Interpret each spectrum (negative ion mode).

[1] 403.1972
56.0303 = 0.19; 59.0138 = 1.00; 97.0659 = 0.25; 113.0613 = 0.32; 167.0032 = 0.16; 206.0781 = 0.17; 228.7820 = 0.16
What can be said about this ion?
Ion formula C19H31O9-; adduct and structure open. Confidence 0.99. Elutes at 14.8 min. Energy setting: 30.
Peak formulas, by exact mass: 59.0138: C2H3O2- | 97.0659: C6H9O- | 113.0613: C6H9O2-

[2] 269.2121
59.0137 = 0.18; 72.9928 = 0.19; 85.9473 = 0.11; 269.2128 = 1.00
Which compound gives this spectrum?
Ion formula C16H29O3-; adduct and structure open. Confidence 0.96. Elutes at 14.8 min. Energy setting: 30.
Peak formulas, by exact mass: 59.0137: C2H3O2- | 72.9928: C2HO3- loss of C14H28 | 269.2128: precursor

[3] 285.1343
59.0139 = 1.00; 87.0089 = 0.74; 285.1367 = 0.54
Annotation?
Ion formula C14H21O6-; adduct and structure open. Confidence 0.98. Elutes at 14.8 min. Energy setting: 30.
Peak formulas, by exact mass: 59.0139: C2H3O2- | 87.0089: C3H3O3- loss of C11H18O3 | 285.1367: precursor

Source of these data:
Mass spectrometer: Thermo Orbitrap ID-X Tribrid
Preparation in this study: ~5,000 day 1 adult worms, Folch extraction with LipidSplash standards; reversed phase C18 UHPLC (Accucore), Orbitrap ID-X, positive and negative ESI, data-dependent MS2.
Run type: pooled QC
Method: negative mode lipidomics, C18
Sample: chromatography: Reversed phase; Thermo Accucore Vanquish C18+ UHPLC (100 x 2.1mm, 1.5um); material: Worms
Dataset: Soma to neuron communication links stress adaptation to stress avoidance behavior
